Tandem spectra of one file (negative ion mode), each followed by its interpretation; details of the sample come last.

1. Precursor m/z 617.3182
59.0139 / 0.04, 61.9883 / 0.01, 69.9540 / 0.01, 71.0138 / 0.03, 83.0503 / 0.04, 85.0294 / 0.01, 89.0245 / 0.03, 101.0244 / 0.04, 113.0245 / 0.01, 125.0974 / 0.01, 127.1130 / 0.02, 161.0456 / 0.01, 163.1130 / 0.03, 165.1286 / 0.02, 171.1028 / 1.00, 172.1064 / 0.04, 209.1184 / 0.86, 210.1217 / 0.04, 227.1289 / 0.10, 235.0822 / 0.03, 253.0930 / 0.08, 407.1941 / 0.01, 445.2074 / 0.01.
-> Ion C30H49O13-, likely [M-H]- of C30H50O13; structure open. Class: Fatty Acyls. Estimated probability 0.91. CE 27.5.
Peaks:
m/z 253.0930 C9H17O8-
m/z 227.1289 C12H19O4-
m/z 209.1184 C12H17O3-
m/z 171.1028 C9H15O3-

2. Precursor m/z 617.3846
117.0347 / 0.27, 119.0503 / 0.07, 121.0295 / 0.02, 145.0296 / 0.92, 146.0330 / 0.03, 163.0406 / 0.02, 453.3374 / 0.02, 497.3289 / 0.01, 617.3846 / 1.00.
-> C39H54O6, [M-H]-: 3-O-E-p-coumaroyl alphitolic acid or an isomer (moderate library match). O=C(O)C12CCC(C(=C)C)C1C1CCC3C4(C)CC(O)C(OC(=O)C=Cc5ccc(O)cc5)C(C)(C)C4CCC3(C)C1(C)CC2. Compound class: Lipids and lipid-like molecules > Prenol lipids. CE 27.5.
Peaks:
m/z 617.3846 C39H53O6- (precursor)
m/z 497.3289 C31H45O5-
m/z 453.3374 C30H45O3-
m/z 145.0296 C9H5O2-
m/z 119.0503 C8H7O-

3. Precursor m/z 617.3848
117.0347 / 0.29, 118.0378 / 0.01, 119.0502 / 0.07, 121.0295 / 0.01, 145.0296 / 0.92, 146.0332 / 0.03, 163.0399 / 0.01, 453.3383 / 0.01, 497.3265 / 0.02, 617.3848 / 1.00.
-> Level 3: C39H54O6 | [M-H]- | 3-O-E-p-coumaroyl alphitolic acid or isomer | C=C(C)C1CCC2(C(=O)O)CCC3(C)C(CCC4C5(C)CC(O)C(OC(=O)C=Cc6ccc(O)cc6)C(C)(C)C5CCC43C)C12. Compound class: Lipids and lipid-like molecules / Prenol lipids. CE 27.5.
Peaks:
m/z 617.3848 C39H53O6- (precursor)
m/z 453.3383 C30H45O3-
m/z 145.0296 C9H5O2-
m/z 119.0502 C8H7O-

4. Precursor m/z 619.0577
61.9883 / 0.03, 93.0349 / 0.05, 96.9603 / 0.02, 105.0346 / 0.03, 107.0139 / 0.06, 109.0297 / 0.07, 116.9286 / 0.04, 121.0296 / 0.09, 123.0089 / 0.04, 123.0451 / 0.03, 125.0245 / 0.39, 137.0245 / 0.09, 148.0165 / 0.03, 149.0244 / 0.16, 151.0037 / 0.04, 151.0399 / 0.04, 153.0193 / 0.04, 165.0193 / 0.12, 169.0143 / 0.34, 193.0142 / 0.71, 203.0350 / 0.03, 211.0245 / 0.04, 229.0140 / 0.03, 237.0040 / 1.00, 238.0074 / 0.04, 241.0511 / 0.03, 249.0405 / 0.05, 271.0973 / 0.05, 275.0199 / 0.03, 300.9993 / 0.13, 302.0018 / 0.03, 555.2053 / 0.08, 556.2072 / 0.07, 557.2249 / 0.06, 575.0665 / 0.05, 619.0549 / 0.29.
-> Ion C26H19O18-, likely [M-H]- of C26H20O18; structure open. Class: Tannins. Estimated probability 0.97. CE 27.5.
Peaks:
m/z 619.0549 C26H19O18- (precursor)
m/z 249.0405 C12H9O6-
m/z 211.0245 C9H7O6-
m/z 193.0142 C9H5O5-
m/z 169.0143 C7H5O5-
m/z 165.0193 C8H5O4-
m/z 149.0244 C8H5O3-
m/z 137.0245 C7H5O3-
m/z 125.0245 C6H5O3-
m/z 121.0296 C7H5O2-
m/z 109.0297 C6H5O2-
m/z 93.0349 C6H5O-

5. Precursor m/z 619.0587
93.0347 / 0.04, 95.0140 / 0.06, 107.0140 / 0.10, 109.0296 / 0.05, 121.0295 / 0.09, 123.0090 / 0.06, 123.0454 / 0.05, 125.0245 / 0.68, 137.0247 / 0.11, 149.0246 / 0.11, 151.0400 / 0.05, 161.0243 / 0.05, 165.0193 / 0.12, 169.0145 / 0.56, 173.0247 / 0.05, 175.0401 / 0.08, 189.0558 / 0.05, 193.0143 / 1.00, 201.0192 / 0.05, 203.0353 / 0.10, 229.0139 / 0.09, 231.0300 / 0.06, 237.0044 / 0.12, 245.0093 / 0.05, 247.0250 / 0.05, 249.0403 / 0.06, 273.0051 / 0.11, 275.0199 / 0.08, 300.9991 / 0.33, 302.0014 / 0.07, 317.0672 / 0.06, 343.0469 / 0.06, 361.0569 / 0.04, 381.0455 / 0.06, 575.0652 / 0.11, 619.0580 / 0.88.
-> Ion C26H19O18-, likely [M-H]- of C26H20O18; structure open. Estimated probability 0.97. CE 27.5.
Peaks:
m/z 619.0580 C26H19O18- (precursor)
m/z 361.0569 C17H13O9-
m/z 343.0469 C17H11O8-
m/z 317.0672 C16H13O7-
m/z 275.0199 C13H7O7-
m/z 249.0403 C12H9O6-
m/z 247.0250 C12H7O6-
m/z 231.0300 C12H7O5-
m/z 203.0353 C11H7O4-
m/z 193.0143 C9H5O5-
m/z 189.0558 C11H9O3-
m/z 175.0401 C10H7O3-
m/z 169.0145 C7H5O5-
m/z 165.0193 C8H5O4-
m/z 161.0243 C9H5O3-
m/z 151.0400 C8H7O3-
m/z 149.0246 C8H5O3-
m/z 137.0247 C7H5O3-
m/z 125.0245 C6H5O3-
m/z 123.0454 C7H7O2-
m/z 121.0295 C7H5O2-
m/z 109.0296 C6H5O2-
m/z 95.0140 C5H3O2-
m/z 93.0347 C6H5O-

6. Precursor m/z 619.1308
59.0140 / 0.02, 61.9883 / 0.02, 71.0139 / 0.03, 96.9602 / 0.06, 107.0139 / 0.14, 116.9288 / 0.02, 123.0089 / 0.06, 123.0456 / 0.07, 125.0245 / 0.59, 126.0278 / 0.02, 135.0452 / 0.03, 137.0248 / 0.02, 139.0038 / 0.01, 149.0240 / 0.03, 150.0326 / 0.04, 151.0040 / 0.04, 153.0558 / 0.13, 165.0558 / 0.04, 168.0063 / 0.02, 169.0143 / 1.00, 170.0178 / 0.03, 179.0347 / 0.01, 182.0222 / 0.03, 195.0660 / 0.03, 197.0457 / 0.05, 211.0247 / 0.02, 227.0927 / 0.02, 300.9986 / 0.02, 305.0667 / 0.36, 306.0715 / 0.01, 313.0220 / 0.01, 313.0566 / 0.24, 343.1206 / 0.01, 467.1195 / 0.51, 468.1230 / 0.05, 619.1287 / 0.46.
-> Ion formula C28H27O16-; adduct and structure open. Estimated probability 1.00. CE 27.5.
Peaks:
m/z 619.1287 C28H27O16- (precursor)
m/z 467.1195 C21H23O12-
m/z 313.0566 C13H13O9-
m/z 305.0667 C15H13O7-
m/z 197.0457 C9H9O5-
m/z 169.0143 C7H5O5-
m/z 165.0558 C9H9O3-
m/z 153.0558 C8H9O3-
m/z 125.0245 C6H5O3-
m/z 123.0456 C7H7O2-

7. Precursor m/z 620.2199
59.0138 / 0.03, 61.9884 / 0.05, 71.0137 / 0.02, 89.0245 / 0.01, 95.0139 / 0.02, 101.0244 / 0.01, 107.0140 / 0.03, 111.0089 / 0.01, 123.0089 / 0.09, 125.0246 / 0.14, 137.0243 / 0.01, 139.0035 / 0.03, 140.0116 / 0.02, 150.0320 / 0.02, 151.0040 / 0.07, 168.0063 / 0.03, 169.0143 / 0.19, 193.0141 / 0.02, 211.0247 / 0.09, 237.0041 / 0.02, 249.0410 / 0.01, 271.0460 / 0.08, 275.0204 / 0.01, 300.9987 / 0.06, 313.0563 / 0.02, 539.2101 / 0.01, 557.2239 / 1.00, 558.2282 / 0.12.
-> Level 4: C26H38NO16-. CE 27.5.
Peaks:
m/z 271.0460 C11H11O8-
m/z 211.0247 C9H7O6-
m/z 169.0143 C7H5O5-
m/z 125.0246 C6H5O3-

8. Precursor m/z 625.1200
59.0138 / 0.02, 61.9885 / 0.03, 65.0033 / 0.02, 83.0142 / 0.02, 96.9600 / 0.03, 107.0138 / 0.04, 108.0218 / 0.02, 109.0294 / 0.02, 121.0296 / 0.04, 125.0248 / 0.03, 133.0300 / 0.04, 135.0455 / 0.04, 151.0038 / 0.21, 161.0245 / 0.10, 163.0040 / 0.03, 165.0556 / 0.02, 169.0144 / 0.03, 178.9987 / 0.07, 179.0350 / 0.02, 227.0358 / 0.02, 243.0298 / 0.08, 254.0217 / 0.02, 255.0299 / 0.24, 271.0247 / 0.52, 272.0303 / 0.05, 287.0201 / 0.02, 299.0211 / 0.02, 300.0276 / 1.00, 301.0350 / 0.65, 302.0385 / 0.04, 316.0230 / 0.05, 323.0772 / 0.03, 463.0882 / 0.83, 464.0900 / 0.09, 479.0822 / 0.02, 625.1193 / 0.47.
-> 3-O-beta-(6''-trans-caffeoyl)-galactopyranosyl quercetin, O=C(C=Cc1ccc(O)c(O)c1)OCC1OC(Oc2c(-c3ccc(O)c(O)c3)oc3cc(O)cc(O)c3c2=O)C(O)C(O)C1O or a close isomer (C30H26O15, [M-H]-). Class: Flavonoids. Estimated probability 0.92. CE 27.5.
Chance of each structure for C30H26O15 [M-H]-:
3-O-beta-(6''-trans-caffeoyl)-galactopyranosyl quercetin, O=C(C=Cc1ccc(O)c(O)c1)OCC1OC(Oc2c(-c3ccc(O)c(O)c3)oc3cc(O)cc(O)c3c2=O)C(O)C(O)C1O: 0.17
O=C(C=Cc1ccc(O)c(O)c1)OC1C(Oc2c(-c3ccc(O)c(O)c3)oc3cc(O)cc(O)c3c2=O)OC(CO)C(O)C1O: 0.14
none of these: 0.69
Peaks:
m/z 625.1193 C30H25O15- (precursor)
m/z 463.0882 C21H19O12-
m/z 301.0350 C15H9O7-
m/z 300.0276 C15H8O7-•
m/z 243.0298 C13H7O5-
m/z 161.0245 C9H5O3-
m/z 135.0455 C8H7O2-
m/z 133.0300 C8H5O2-

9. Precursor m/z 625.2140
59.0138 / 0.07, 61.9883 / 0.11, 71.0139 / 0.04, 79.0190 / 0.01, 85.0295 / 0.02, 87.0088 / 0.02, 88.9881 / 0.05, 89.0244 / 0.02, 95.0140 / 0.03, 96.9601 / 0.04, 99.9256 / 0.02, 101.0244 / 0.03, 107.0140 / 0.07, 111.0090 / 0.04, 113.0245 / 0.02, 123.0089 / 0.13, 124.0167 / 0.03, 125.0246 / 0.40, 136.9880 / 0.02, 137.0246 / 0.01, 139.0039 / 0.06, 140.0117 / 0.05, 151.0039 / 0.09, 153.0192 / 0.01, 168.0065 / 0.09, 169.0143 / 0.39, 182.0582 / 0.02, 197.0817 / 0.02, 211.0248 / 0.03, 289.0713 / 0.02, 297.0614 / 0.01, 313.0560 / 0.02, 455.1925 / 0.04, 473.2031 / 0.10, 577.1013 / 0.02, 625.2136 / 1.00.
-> Ion formula probably C29H37O15-. Estimated probability 0.89. CE 27.5.
Peaks:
m/z 625.2136 C29H37O15- (precursor)
m/z 473.2031 C22H33O11-
m/z 455.1925 C22H31O10-
m/z 211.0248 C9H7O6-
m/z 197.0817 C10H13O4-
m/z 169.0143 C7H5O5-
m/z 168.0065 C7H4O5-•
m/z 140.0117 C6H4O4-•
m/z 125.0246 C6H5O3-
m/z 113.0245 C5H5O3-
m/z 111.0090 C5H3O3-
m/z 101.0244 C4H5O3-
m/z 95.0140 C5H3O2-
m/z 89.0244 C3H5O3-
m/z 88.9881 C2HO4-
m/z 87.0088 C3H3O3-
m/z 85.0295 C4H5O2-
m/z 71.0139 C3H3O2-
m/z 59.0138 C2H3O2-

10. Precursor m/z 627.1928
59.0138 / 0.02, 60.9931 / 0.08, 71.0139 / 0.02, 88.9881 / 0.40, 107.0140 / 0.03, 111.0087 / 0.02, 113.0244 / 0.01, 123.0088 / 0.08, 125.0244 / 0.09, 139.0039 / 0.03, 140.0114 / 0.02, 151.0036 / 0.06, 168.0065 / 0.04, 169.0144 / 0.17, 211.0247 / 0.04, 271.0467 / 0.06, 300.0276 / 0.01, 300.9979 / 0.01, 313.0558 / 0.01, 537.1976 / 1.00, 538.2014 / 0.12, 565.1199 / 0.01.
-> Ion formula C28H35O16-; adduct and structure open. Estimated probability 0.99. CE 27.5.
Peaks:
m/z 537.1976 C26H33O12- (loss of C2H2O4)
m/z 271.0467 C11H11O8-
m/z 211.0247 C9H7O6-
m/z 169.0144 C7H5O5-
m/z 125.0244 C6H5O3-
m/z 88.9881 C2HO4-
m/z 60.9931 CHO3-

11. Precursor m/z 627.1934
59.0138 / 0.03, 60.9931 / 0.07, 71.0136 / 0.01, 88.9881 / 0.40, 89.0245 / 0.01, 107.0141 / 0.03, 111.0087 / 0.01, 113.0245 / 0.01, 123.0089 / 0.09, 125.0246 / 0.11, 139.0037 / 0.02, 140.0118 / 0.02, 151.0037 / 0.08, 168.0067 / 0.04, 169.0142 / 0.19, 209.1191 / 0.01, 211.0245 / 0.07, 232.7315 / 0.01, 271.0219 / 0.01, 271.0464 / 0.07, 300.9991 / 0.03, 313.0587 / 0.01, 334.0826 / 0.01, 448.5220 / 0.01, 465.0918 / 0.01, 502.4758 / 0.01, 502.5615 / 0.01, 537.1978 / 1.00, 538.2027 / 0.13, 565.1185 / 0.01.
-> Ion formula C28H35O16-; adduct and structure open. Estimated probability 0.99. CE 27.5.
Peaks:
m/z 537.1978 C26H33O12- (loss of C2H2O4)
m/z 271.0464 C11H11O8-
m/z 211.0245 C9H7O6-
m/z 169.0142 C7H5O5-
m/z 125.0246 C6H5O3-
m/z 88.9881 C2HO4-
m/z 60.9931 CHO3-

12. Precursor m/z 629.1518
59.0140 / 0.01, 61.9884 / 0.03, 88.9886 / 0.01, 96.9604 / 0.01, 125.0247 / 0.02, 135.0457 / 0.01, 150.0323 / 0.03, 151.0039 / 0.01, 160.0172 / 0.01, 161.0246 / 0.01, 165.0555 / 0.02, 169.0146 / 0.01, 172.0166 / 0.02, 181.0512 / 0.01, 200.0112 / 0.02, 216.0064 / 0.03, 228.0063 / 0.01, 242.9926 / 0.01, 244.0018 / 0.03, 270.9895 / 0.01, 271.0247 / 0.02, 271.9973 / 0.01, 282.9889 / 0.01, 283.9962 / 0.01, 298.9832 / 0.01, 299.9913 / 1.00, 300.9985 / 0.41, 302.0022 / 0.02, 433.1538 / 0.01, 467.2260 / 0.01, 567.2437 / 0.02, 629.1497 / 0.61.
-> Ion C30H29O15-, likely [M-H]- of C30H30O15; structure open. Class: Tannins. Estimated probability 0.97. CE 27.5.
Chance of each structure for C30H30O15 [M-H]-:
CC(C)(O)C1CC=C(C(=O)OCC2OC(Oc3cc4c(=O)oc5c(O)c(O)cc6c(=O)oc(c3O)c4c56)C(O)C(O)C2O)CC1 (in silico): 0.13
none of these: 0.87

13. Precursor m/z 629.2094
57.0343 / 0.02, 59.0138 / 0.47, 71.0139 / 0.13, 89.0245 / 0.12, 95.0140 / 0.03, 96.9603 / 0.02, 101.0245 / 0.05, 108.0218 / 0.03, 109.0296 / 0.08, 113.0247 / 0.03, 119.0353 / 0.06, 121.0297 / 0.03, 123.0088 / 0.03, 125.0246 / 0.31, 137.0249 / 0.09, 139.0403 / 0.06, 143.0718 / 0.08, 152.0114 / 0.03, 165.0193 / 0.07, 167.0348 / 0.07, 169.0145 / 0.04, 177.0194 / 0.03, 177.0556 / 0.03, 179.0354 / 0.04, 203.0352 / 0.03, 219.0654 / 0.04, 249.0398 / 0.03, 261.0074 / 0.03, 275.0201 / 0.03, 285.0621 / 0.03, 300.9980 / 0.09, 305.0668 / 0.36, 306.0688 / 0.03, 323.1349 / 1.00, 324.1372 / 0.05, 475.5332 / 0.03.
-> Ion formula probably C28H37O16-. Estimated probability 0.81. CE 27.5.
Peaks:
m/z 323.1349 C13H23O9-
m/z 305.0668 C15H13O7-
m/z 169.0145 C7H5O5-
m/z 167.0348 C8H7O4-
m/z 165.0193 C8H5O4-
m/z 143.0718 C7H11O3-
m/z 139.0403 C7H7O3-
m/z 137.0249 C7H5O3-
m/z 125.0246 C6H5O3-
m/z 119.0353 C4H7O4-
m/z 109.0296 C6H5O2-
m/z 101.0245 C4H5O3-
m/z 89.0245 C3H5O3-
m/z 71.0139 C3H3O2-
m/z 59.0138 C2H3O2-

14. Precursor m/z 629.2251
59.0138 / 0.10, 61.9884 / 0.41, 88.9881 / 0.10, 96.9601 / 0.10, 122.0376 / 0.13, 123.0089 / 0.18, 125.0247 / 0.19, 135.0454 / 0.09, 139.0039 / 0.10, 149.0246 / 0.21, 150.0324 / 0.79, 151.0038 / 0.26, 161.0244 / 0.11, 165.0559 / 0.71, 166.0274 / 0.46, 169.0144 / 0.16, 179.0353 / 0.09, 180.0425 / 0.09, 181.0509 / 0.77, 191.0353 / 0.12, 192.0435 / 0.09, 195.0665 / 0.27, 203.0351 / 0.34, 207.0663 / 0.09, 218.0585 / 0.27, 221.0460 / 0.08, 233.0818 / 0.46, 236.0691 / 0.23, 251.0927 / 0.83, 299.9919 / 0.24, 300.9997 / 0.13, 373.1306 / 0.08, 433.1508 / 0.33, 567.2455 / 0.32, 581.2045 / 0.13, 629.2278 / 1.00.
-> Ion formula C32H37O13-; adduct and structure open. Class: Furanoid lignans. Estimated probability 0.99. CE 27.5.
Peaks:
m/z 629.2278 C32H37O13- (precursor)
m/z 581.2045 C31H33O11- (loss of CH4O2)
m/z 433.1508 C22H25O9-
m/z 373.1306 C20H21O7-
m/z 251.0927 C13H15O5-
m/z 236.0691 C12H12O5-•
m/z 233.0818 C13H13O4-
m/z 221.0460 C11H9O5-
m/z 218.0585 C12H10O4-•
m/z 207.0663 C11H11O4-
m/z 203.0351 C11H7O4-
m/z 195.0665 C10H11O4-
m/z 192.0435 C10H8O4-•
m/z 191.0353 C10H7O4-
m/z 181.0509 C9H9O4-
m/z 180.0425 C9H8O4-•
m/z 179.0353 C9H7O4-
m/z 169.0144 C7H5O5-
m/z 166.0274 C8H6O4-•
m/z 165.0559 C9H9O3-
m/z 161.0244 C9H5O3-
m/z 150.0324 C8H6O3-•
m/z 149.0246 C8H5O3-
m/z 135.0454 C8H7O2-
m/z 125.0247 C6H5O3-
m/z 122.0376 C7H6O2-•
m/z 88.9881 C2HO4-
m/z 59.0138 C2H3O2-

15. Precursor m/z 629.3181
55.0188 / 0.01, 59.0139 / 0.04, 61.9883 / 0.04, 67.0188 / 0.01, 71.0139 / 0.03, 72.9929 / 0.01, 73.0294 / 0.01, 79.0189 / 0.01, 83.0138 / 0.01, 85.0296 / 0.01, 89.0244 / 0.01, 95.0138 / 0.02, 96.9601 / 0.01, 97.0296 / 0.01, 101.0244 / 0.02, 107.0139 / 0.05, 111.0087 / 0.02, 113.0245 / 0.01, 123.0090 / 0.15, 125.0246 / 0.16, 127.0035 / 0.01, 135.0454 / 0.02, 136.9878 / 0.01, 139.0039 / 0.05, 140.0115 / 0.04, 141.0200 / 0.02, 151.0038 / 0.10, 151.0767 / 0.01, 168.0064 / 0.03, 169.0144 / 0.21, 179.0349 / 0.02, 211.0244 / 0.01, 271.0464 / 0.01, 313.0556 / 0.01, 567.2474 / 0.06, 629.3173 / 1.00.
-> Ion formula probably C31H49O13-. Estimated probability 0.65. CE 27.5.
Peaks:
m/z 629.3173 C31H49O13- (precursor)
m/z 271.0464 C11H11O8-
m/z 211.0244 C9H7O6-
m/z 179.0349 C9H7O4-
m/z 169.0144 C7H5O5-
m/z 168.0064 C7H4O5-•
m/z 151.0767 C9H11O2-
m/z 141.0200 C6H5O4-
m/z 140.0115 C6H4O4-•
m/z 135.0454 C8H7O2-
m/z 127.0035 C5H3O4-
m/z 125.0246 C6H5O3-
m/z 113.0245 C5H5O3-
m/z 111.0087 C5H3O3-
m/z 101.0244 C4H5O3-
m/z 97.0296 C5H5O2-
m/z 95.0138 C5H3O2-
m/z 89.0244 C3H5O3-
m/z 85.0296 C4H5O2-
m/z 83.0138 C4H3O2-
m/z 73.0294 C3H5O2-
m/z 71.0139 C3H3O2-
m/z 67.0188 C4H3O-
m/z 59.0139 C2H3O2-

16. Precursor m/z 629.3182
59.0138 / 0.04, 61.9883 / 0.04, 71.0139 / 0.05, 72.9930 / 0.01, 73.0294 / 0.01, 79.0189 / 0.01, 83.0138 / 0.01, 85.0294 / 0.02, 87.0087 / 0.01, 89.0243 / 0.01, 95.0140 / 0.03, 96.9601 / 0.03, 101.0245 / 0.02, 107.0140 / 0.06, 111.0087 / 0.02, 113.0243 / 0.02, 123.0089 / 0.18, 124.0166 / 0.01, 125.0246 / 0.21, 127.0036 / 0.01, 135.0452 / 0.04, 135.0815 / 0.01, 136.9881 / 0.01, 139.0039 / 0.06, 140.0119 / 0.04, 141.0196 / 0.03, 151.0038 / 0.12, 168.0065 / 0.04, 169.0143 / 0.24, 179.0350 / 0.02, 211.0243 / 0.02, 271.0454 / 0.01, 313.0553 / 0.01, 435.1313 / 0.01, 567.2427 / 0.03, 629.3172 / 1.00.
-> Ion formula probably C31H49O13-. Estimated probability 0.65. CE 27.5.
Peaks:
m/z 629.3172 C31H49O13- (precursor)
m/z 211.0243 C9H7O6-
m/z 179.0350 C9H7O4-
m/z 169.0143 C7H5O5-
m/z 168.0065 C7H4O5-•
m/z 141.0196 C6H5O4-
m/z 140.0119 C6H4O4-•
m/z 135.0815 C9H11O-
m/z 135.0452 C8H7O2-
m/z 127.0036 C5H3O4-
m/z 125.0246 C6H5O3-
m/z 113.0243 C5H5O3-
m/z 111.0087 C5H3O3-
m/z 101.0245 C4H5O3-
m/z 95.0140 C5H3O2-
m/z 89.0243 C3H5O3-
m/z 87.0087 C3H3O3-
m/z 85.0294 C4H5O2-
m/z 83.0138 C4H3O2-
m/z 79.0189 C5H3O-
m/z 73.0294 C3H5O2-
m/z 72.9930 C2HO3-
m/z 71.0139 C3H3O2-
m/z 59.0138 C2H3O2-

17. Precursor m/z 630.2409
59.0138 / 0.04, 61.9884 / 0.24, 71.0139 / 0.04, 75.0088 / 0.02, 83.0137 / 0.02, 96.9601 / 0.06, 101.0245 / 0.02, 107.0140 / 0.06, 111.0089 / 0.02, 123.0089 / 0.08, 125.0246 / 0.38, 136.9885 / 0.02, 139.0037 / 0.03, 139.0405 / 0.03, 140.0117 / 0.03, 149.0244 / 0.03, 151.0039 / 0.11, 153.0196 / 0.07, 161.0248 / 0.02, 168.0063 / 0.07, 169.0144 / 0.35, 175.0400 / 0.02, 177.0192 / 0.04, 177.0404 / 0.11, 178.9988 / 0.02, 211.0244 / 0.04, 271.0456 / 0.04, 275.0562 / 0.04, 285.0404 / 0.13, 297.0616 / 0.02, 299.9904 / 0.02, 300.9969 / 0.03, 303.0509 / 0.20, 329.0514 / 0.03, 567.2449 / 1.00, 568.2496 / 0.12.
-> Formula only (level 4): ion C28H40NO15-; adduct uncertain. CE 27.5.
Peaks:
m/z 303.0509 C15H11O7-
m/z 285.0404 C15H9O6-
m/z 271.0456 C11H11O8-
m/z 177.0404 C6H9O6-
m/z 169.0144 C7H5O5-
m/z 153.0196 C7H5O4-
m/z 125.0246 C6H5O3-
m/z 71.0139 C3H3O2-

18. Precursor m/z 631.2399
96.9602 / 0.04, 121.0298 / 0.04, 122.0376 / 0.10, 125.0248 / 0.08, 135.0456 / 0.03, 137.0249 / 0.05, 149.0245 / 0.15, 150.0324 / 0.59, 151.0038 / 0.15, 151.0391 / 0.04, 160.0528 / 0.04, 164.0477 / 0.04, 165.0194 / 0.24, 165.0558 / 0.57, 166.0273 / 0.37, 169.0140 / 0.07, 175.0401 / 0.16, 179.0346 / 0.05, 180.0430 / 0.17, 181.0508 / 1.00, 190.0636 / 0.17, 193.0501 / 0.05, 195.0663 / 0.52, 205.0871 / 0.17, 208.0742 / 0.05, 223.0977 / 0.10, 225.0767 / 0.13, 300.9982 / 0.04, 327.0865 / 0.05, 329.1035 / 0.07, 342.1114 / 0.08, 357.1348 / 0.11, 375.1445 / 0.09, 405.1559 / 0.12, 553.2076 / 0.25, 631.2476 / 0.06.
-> Ion formula C32H39O13-; adduct and structure open. Estimated probability 0.99. CE 27.5.
Peaks:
m/z 631.2476 C32H39O13- (precursor)
m/z 553.2076 C30H33O10- (loss of C2H6O3)
m/z 405.1559 C21H25O8-
m/z 375.1445 C20H23O7-
m/z 357.1348 C20H21O6-
m/z 329.1035 C18H17O6-
m/z 225.0767 C11H13O5-
m/z 223.0977 C12H15O4-
m/z 205.0871 C12H13O3-
m/z 195.0663 C10H11O4-
m/z 193.0501 C10H9O4-
m/z 190.0636 C11H10O3-•
m/z 181.0508 C9H9O4-
m/z 180.0430 C9H8O4-•
m/z 179.0346 C9H7O4-
m/z 175.0401 C10H7O3-
m/z 169.0140 C7H5O5-
m/z 166.0273 C8H6O4-•
m/z 165.0558 C9H9O3-
m/z 165.0194 C8H5O4-
m/z 150.0324 C8H6O3-•
m/z 149.0245 C8H5O3-
m/z 137.0249 C7H5O3-
m/z 125.0248 C6H5O3-
m/z 121.0298 C7H5O2-

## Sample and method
Source given for the study: Syzygium hancei
Instrument: Q Exactive
Study: Reference metabolome of Syzygium hancei, several tissues, redundant spectra removed
